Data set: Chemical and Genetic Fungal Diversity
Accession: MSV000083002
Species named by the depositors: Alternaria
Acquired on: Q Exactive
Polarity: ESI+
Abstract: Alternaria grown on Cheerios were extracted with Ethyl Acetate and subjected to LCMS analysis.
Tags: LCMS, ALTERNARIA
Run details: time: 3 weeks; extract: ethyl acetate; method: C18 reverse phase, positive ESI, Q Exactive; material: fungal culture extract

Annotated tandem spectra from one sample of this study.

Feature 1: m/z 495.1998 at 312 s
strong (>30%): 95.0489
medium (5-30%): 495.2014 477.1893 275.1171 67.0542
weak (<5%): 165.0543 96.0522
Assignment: Ion formula C28H31O8+; adduct and structure open. (p = 0.98).
Structure candidates, most likely first: Bisvertinolone, CC=CC=CC(=O)C1=C(O)C2(C)C3C(C(=O)C=CC=CC)=C(O)C(C)=C(O)C3(C)OC2(O)C(C)(O)C1=O as [M+H-H2O]+: 0.09; CC=CC=CC(=O)C12C(=O)C(C)=C(O)C(C)(O)C1C1C(=C(O)C=CC=CC)C(=O)C2(C)C(=O)C12CO2 as [M+H]+ (in silico): 0.07; not listed: 0.84
Peak assignments: 495.2014 = C28H31O8+ precursor; 477.1893 = C28H29O7+; 95.0489 = C6H7O+; 67.0542 = C5H7+

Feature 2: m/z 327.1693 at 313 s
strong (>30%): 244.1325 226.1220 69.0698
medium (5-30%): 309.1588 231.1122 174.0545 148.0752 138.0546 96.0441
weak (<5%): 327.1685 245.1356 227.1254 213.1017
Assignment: Likely formula C19H22N2O3 ([M+H]+, ion C19H23N2O3+). (p = 0.79).
Peak assignments: 327.1685 = C19H23N2O3+ precursor; 309.1588 = C19H21N2O2+; 244.1325 = C15H18NO2+; 231.1122 = C13H15N2O2+; 226.1220 = C15H16NO+; 174.0545 = C10H8NO2+; 148.0752 = C9H10NO+; 138.0546 = C7H8NO2+; 96.0441 = C5H6NO+; 69.0698 = C5H9+

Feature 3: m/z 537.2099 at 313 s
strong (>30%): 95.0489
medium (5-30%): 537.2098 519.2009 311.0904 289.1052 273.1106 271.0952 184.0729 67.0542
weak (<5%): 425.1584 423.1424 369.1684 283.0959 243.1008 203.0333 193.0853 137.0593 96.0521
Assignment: Ion formula C30H33O9+; adduct and structure open. (p = 0.98).
Peak assignments: 537.2098 = C30H33O9+ precursor; 519.2009 = C30H31O8+; 423.1424 = C24H23O7+; 369.1684 = C22H25O5+; 311.0904 = C18H15O5+; 289.1052 = C16H17O5+; 283.0959 = C17H15O4+; 273.1106 = C16H17O4+; 271.0952 = C16H15O4+; 243.1008 = C15H15O3+; 203.0333 = C11H7O4+; 193.0853 = C11H13O3+; 95.0489 = C6H7O+; 67.0542 = C5H7+

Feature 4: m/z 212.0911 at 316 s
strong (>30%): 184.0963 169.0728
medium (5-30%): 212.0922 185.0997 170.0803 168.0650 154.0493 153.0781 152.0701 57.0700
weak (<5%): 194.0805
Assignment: Likely formula C10H13NO4 ([M+H]+, ion C10H14NO4+). (p = 0.96).
Peak assignments: 212.0922 = C10H14NO4+ precursor; 194.0805 = C10H12NO3+; 184.0963 = C9H14NO3+; 170.0803 = C8H12NO3+; 169.0728 = C8H11NO3+•; 168.0650 = C8H10NO3+; 154.0493 = C7H8NO3+; 152.0701 = C8H10NO2+; 57.0700 = C4H9+

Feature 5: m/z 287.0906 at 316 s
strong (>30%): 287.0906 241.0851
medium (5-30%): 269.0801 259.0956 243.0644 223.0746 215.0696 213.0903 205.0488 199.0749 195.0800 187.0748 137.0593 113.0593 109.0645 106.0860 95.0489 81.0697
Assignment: Ion formula C16H15O5+; adduct and structure open. (p = 1.00).
Structure candidates for C16H16O6 [M+H-H2O]+, most likely first: Coryoctalactone E, CC(O)CC=CC1=CC(=O)c2c(O)cc(O)cc2CC(=O)O1: 0.10; not listed: 0.90
Peak assignments: 287.0906 = C16H15O5+ precursor; 269.0801 = C16H13O4+; 259.0956 = C15H15O4+; 243.0644 = C14H11O4+; 241.0851 = C15H13O3+; 223.0746 = C15H11O2+; 215.0696 = C13H11O3+; 213.0903 = C14H13O2+; 205.0488 = C11H9O4+; 199.0749 = C13H11O2+; 195.0800 = C14H11O+; 187.0748 = C12H11O2+; 137.0593 = C8H9O2+; 113.0593 = C6H9O2+; 109.0645 = C7H9O+; 95.0489 = C6H7O+; 81.0697 = C6H9+

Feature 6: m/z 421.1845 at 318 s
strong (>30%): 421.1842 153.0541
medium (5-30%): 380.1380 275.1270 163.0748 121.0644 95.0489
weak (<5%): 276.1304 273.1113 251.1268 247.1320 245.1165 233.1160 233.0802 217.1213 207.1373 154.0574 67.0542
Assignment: Likely formula C22H28O8 ([M+H]+, ion C22H29O8+). (p = 0.99).
Structure candidates for C22H28O8 [M+H]+, most likely first: Emerone A, Cc1oc(=O)c2c(c1C)OC1(C)C(O)C(=O)C3(O)C(C)(C)C(=O)CC3(O)C(C)C1C2: 0.14; Aspertetranone C, Cc1oc(=O)c2c(c1C)OC1(C)C(C2)C(C)C2(O)CC(=O)C(C)(C)C(=O)C2(O)C1O: 0.09; not listed: 0.77
Peak assignments: 421.1842 = C22H29O8+ precursor; 275.1270 = C16H19O4+; 273.1113 = C16H17O4+; 251.1268 = C14H19O4+; 247.1320 = C15H19O3+; 245.1165 = C15H17O3+; 233.1160 = C14H17O3+; 233.0802 = C13H13O4+; 217.1213 = C14H17O2+; 207.1373 = C13H19O2+; 163.0748 = C10H11O2+; 153.0541 = C8H9O3+; 121.0644 = C8H9O+; 95.0489 = C6H7O+; 67.0542 = C5H7+

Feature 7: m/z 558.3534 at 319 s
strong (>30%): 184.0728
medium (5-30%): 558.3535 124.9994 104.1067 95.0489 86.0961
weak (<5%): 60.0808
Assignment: LPC 21:4, C29H52NO7P, [M+H]+; lysophosphatidylcholine by its class-specific fragments. Double-bond position and branching are not determined.
Peak assignments: 558.3535 = C29H53NO7P+ precursor; 184.0728 = C5H15NO4P+; 124.9994 = C2H6O4P+; 104.1067 = C5H14NO+; 95.0489 = C6H7O+; 86.0961 = C5H12N+; 60.0808 = C3H10N+

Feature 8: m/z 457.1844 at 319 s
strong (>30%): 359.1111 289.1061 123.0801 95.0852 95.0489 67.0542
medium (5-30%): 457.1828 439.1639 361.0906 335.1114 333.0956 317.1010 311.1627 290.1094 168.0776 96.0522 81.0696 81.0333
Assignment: Ion formula C25H29O8+; adduct and structure open. (p = 0.99).
Peak assignments: 457.1828 = C25H29O8+ precursor; 361.0906 = C18H17O8+; 359.1111 = C19H19O7+; 335.1114 = C17H19O7+; 333.0956 = C17H17O7+; 317.1010 = C17H17O6+; 311.1627 = C20H23O3+; 289.1061 = C16H17O5+; 168.0776 = C9H12O3+•; 123.0801 = C8H11O+; 95.0852 = C7H11+; 95.0489 = C6H7O+; 81.0696 = C6H9+; 81.0333 = C5H5O+; 67.0542 = C5H7+

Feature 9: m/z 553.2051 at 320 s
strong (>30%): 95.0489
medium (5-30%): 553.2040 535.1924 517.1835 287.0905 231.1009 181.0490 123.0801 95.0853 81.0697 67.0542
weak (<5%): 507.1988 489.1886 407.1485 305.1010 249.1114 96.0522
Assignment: Ion formula C30H33O10+; adduct and structure open. (p = 0.99).
Peak assignments: 553.2040 = C30H33O10+ precursor; 517.1835 = C30H29O8+; 489.1886 = C29H29O7+; 287.0905 = C16H15O5+; 249.1114 = C14H17O4+; 231.1009 = C14H15O3+; 181.0490 = C9H9O4+; 123.0801 = C8H11O+; 95.0853 = C7H11+; 95.0489 = C6H7O+; 81.0697 = C6H9+; 67.0542 = C5H7+

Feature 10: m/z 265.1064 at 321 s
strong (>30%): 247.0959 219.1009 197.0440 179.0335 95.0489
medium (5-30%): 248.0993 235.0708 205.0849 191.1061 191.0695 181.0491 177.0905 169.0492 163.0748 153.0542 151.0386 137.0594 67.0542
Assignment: Ion formula C14H17O5+; adduct and structure open. (p = 1.00).
Peak assignments: 247.0959 = C14H15O4+; 219.1009 = C13H15O3+; 205.0849 = C12H13O3+; 197.0440 = C9H9O5+; 191.1061 = C12H15O2+; 191.0695 = C11H11O3+; 181.0491 = C9H9O4+; 179.0335 = C9H7O4+; 177.0905 = C11H13O2+; 169.0492 = C8H9O4+; 163.0748 = C10H11O2+; 153.0542 = C8H9O3+; 151.0386 = C8H7O3+; 137.0594 = C8H9O2+; 95.0489 = C6H7O+; 67.0542 = C5H7+

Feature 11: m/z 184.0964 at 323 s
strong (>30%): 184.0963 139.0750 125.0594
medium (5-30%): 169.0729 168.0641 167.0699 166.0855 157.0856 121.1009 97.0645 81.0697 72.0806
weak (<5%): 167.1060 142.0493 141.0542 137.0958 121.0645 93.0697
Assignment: Ion formula C9H14NO3+; adduct and structure open. (p = 1.00).
Peak assignments: 184.0963 = C9H14NO3+ precursor; 169.0729 = C8H11NO3+•; 168.0641 = C8H10NO3+; 167.0699 = C9H11O3+; 166.0855 = C9H12NO2+; 157.0856 = C8H13O3+; 142.0493 = C6H8NO3+; 141.0542 = C7H9O3+; 139.0750 = C8H11O2+; 125.0594 = C7H9O2+; 121.0645 = C8H9O+; 97.0645 = C6H9O+; 93.0697 = C7H9+; 81.0697 = C6H9+; 72.0806 = C4H10N+

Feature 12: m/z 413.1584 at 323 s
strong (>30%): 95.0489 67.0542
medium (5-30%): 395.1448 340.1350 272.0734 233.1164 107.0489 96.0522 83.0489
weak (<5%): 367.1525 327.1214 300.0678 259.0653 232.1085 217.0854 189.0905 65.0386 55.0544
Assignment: Likely formula C23H24O7 ([M+H]+, ion C23H25O7+). (p = 0.74).
Peak assignments: 233.1164 = C14H17O3+; 217.0854 = C13H13O3+; 107.0489 = C7H7O+; 95.0489 = C6H7O+; 83.0489 = C5H7O+; 67.0542 = C5H7+; 55.0544 = C4H7+

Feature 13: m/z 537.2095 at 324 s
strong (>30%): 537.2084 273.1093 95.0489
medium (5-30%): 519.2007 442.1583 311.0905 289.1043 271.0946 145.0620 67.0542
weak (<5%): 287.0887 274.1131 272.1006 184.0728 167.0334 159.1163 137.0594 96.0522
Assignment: Ion formula C30H33O9+; adduct and structure open. (p = 0.98).
Peak assignments: 537.2084 = C30H33O9+ precursor; 519.2007 = C30H31O8+; 311.0905 = C18H15O5+; 159.1163 = C12H15+; 95.0489 = C6H7O+; 67.0542 = C5H7+

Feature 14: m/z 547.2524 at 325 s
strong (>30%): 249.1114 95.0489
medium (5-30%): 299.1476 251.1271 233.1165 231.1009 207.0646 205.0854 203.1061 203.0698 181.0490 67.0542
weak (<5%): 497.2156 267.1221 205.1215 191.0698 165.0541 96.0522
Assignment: Likely formula C29H38O10 ([M+H]+, ion C29H39O10+). (p = 0.92).
Peak assignments: 497.2156 = C28H33O8+; 299.1476 = C15H23O6+; 251.1271 = C14H19O4+; 249.1114 = C14H17O4+; 233.1165 = C14H17O3+; 231.1009 = C14H15O3+; 207.0646 = C11H11O4+; 205.1215 = C13H17O2+; 205.0854 = C12H13O3+; 203.1061 = C13H15O2+; 203.0698 = C12H11O3+; 191.0698 = C11H11O3+; 181.0490 = C9H9O4+; 165.0541 = C9H9O3+; 95.0489 = C6H7O+; 67.0542 = C5H7+

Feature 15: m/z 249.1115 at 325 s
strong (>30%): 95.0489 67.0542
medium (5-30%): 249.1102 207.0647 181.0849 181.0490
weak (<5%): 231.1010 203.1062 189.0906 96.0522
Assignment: Ion formula C14H17O4+; adduct and structure open. (p = 1.00).
Peak assignments: 249.1102 = C14H17O4+ precursor; 231.1010 = C14H15O3+; 207.0647 = C11H11O4+; 181.0849 = C10H13O3+; 181.0490 = C9H9O4+; 95.0489 = C6H7O+; 67.0542 = C5H7+

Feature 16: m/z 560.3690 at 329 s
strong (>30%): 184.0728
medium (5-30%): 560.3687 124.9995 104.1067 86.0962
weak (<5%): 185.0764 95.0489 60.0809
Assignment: Lipid: LPC 21:3 (C29H54NO7P, [M+H]+). Double-bond position and branching are not determined.
Peak assignments: 560.3687 = C29H55NO7P+ precursor; 184.0728 = C5H15NO4P+; 124.9995 = C2H6O4P+; 104.1067 = C5H14NO+; 86.0962 = C5H12N+; 60.0809 = C3H10N+

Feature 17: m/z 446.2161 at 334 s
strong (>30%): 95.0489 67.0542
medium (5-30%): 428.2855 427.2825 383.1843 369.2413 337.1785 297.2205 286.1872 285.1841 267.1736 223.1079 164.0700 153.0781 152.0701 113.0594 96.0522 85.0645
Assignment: Ion formula C24H32NO7+; adduct and structure open. (p = 0.95).
Peak assignments: 383.1843 = C23H27O5+; 337.1785 = C22H25O3+; 297.2205 = C21H29O+; 285.1841 = C19H25O2+; 267.1736 = C19H23O+; 164.0700 = C9H10NO2+; 153.0781 = C8H11NO2+•; 152.0701 = C8H10NO2+; 113.0594 = C6H9O2+; 95.0489 = C6H7O+; 85.0645 = C5H9O+; 67.0542 = C5H7+

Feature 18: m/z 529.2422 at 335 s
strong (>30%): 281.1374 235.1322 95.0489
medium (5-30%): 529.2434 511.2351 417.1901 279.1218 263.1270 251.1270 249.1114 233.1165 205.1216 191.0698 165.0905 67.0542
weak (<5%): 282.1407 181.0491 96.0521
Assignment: The ion is best explained as C29H37O9+.
Peak assignments: 529.2434 = C29H37O9+ precursor; 417.1901 = C23H29O7+; 281.1374 = C15H21O5+; 279.1218 = C15H19O5+; 263.1270 = C15H19O4+; 251.1270 = C14H19O4+; 249.1114 = C14H17O4+; 235.1322 = C14H19O3+; 233.1165 = C14H17O3+; 205.1216 = C13H17O2+; 191.0698 = C11H11O3+; 181.0491 = C9H9O4+; 165.0905 = C10H13O2+; 95.0489 = C6H7O+; 67.0542 = C5H7+

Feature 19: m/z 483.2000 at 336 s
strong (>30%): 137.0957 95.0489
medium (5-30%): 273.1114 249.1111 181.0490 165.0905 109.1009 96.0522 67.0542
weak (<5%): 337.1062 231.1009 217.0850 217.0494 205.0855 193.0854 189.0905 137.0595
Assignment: Ion formula C27H31O8+; adduct and structure open. (p = 0.98).
Peak assignments: 273.1114 = C16H17O4+; 249.1111 = C14H17O4+; 231.1009 = C14H15O3+; 217.0850 = C13H13O3+; 181.0490 = C9H9O4+; 165.0905 = C10H13O2+; 137.0957 = C9H13O+; 109.1009 = C8H13+; 95.0489 = C6H7O+; 67.0542 = C5H7+

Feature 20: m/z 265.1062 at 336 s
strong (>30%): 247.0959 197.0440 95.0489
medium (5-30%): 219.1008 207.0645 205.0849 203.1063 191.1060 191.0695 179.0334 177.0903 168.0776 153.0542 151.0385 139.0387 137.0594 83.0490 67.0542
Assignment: Ion formula C14H17O5+; adduct and structure open. (p = 1.00).
Peak assignments: 247.0959 = C14H15O4+; 219.1008 = C13H15O3+; 207.0645 = C11H11O4+; 205.0849 = C12H13O3+; 203.1063 = C13H15O2+; 197.0440 = C9H9O5+; 191.1060 = C12H15O2+; 191.0695 = C11H11O3+; 179.0334 = C9H7O4+; 177.0903 = C11H13O2+; 153.0542 = C8H9O3+; 151.0385 = C8H7O3+; 139.0387 = C7H7O3+; 137.0594 = C8H9O2+; 95.0489 = C6H7O+; 83.0490 = C5H7O+; 67.0542 = C5H7+

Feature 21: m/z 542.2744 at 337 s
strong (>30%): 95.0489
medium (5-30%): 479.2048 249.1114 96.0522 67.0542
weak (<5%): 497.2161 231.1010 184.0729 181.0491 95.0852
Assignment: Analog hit: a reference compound | CC=CC=CC(=O)C1C(=O)C2(C)C(=O)C(C)(O)C1C(C1(C)OC(=O)C(C)C1=O)C2C(=O)C=CC=CC | [M+NH4]+ | delta +28.0313 | +C2H4. (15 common, 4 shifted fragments) Likely C30H36O8, observed as [M+NH4]+. The scaffold is a hypothesis.
Peak assignments: 231.1010 = C14H15O3+; 95.0852 = C7H11+; 95.0489 = C6H7O+; 67.0542 = C5H7+

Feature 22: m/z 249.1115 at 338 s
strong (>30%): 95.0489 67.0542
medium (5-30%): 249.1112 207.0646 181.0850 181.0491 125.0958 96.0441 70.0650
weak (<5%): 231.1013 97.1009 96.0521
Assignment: Formula only (level 4): ion C14H17O4+; adduct uncertain.
Peak assignments: 249.1112 = C14H17O4+ precursor; 207.0646 = C11H11O4+; 181.0850 = C10H13O3+; 181.0491 = C9H9O4+; 125.0958 = C8H13O+; 95.0489 = C6H7O+; 67.0542 = C5H7+

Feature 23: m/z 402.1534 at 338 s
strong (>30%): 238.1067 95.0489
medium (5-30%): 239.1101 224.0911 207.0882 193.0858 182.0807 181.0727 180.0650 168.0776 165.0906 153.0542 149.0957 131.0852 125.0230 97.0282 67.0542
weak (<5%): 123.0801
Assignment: Ion formula probably C21H24NO7+. (p = 0.65).
Peak assignments: 238.1067 = C12H16NO4+; 224.0911 = C11H14NO4+; 193.0858 = C11H13O3+; 182.0807 = C9H12NO3+; 180.0650 = C9H10NO3+; 168.0776 = C9H12O3+•; 165.0906 = C10H13O2+; 153.0542 = C8H9O3+; 149.0957 = C10H13O+; 131.0852 = C10H11+; 125.0230 = C6H5O3+; 123.0801 = C8H11O+; 97.0282 = C5H5O2+; 95.0489 = C6H7O+; 67.0542 = C5H7+

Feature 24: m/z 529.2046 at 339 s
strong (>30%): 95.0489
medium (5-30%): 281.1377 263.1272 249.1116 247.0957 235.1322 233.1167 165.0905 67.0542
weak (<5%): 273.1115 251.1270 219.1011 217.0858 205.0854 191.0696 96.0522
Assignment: Ion formula C28H33O10+; adduct and structure open. (p = 1.00).
Peak assignments: 281.1377 = C15H21O5+; 263.1272 = C15H19O4+; 249.1116 = C14H17O4+; 247.0957 = C14H15O4+; 235.1322 = C14H19O3+; 233.1167 = C14H17O3+; 165.0905 = C10H13O2+; 95.0489 = C6H7O+; 67.0542 = C5H7+

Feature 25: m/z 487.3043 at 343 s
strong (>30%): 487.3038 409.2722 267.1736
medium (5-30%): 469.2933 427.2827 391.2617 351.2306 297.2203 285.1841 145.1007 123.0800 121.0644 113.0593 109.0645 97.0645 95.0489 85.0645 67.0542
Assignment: Ion formula C29H43O6+; adduct and structure open. (p = 1.00).
Peak assignments: 487.3038 = C29H43O6+ precursor; 469.2933 = C29H41O5+; 427.2827 = C27H39O4+; 409.2722 = C27H37O3+; 391.2617 = C27H35O2+; 351.2306 = C24H31O2+; 297.2203 = C21H29O+; 285.1841 = C19H25O2+; 267.1736 = C19H23O+; 145.1007 = C11H13+; 123.0800 = C8H11O+; 121.0644 = C8H9O+; 113.0593 = C6H9O2+; 109.0645 = C7H9O+; 97.0645 = C6H9O+; 95.0489 = C6H7O+; 85.0645 = C5H9O+; 67.0542 = C5H7+

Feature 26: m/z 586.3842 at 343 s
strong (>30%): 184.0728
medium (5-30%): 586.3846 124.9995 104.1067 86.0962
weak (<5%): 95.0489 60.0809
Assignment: Lipid: LPC 23:4 (C31H56NO7P, [M+H]+). Double-bond position and branching are not determined.
Peak assignments: 586.3846 = C31H57NO7P+ precursor; 184.0728 = C5H15NO4P+; 124.9995 = C2H6O4P+; 104.1067 = C5H14NO+; 95.0489 = C6H7O+; 86.0962 = C5H12N+; 60.0809 = C3H10N+

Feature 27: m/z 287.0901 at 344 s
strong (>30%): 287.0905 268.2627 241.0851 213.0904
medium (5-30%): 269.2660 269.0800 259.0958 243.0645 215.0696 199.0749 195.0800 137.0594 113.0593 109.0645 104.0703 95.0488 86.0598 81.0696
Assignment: Ion formula C16H15O5+; adduct and structure open. (p = 1.00).
Peak assignments: 287.0905 = C16H15O5+ precursor; 269.0800 = C16H13O4+; 259.0958 = C15H15O4+; 243.0645 = C14H11O4+; 241.0851 = C15H13O3+; 215.0696 = C13H11O3+; 213.0904 = C14H13O2+; 199.0749 = C13H11O2+; 195.0800 = C14H11O+; 137.0594 = C8H9O2+; 113.0593 = C6H9O2+; 109.0645 = C7H9O+; 95.0488 = C6H7O+; 81.0696 = C6H9+

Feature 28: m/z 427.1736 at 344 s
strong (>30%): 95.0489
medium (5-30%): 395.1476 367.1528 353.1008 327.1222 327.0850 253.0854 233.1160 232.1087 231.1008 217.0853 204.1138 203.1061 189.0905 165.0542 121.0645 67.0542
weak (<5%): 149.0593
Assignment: Ion formula C24H27O7+; adduct and structure open. (p = 0.92).
Peak assignments: 395.1476 = C23H23O6+; 367.1528 = C22H23O5+; 353.1008 = C20H17O6+; 327.1222 = C19H19O5+; 327.0850 = C18H15O6+; 253.0854 = C16H13O3+; 233.1160 = C14H17O3+; 232.1087 = C14H16O3+•; 231.1008 = C14H15O3+; 217.0853 = C13H13O3+; 203.1061 = C13H15O2+; 189.0905 = C12H13O2+; 165.0542 = C9H9O3+; 149.0593 = C9H9O2+; 121.0645 = C8H9O+; 95.0489 = C6H7O+; 67.0542 = C5H7+

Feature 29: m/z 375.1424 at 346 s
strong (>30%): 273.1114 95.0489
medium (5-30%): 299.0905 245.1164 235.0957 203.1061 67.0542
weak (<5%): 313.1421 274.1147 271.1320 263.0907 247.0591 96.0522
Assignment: Ion formula C20H23O7+; adduct and structure open. (p = 0.96).
Peak assignments: 299.0905 = C17H15O5+; 273.1114 = C16H17O4+; 263.0907 = C14H15O5+; 245.1164 = C15H17O3+; 235.0957 = C13H15O4+; 203.1061 = C13H15O2+; 95.0489 = C6H7O+; 67.0542 = C5H7+
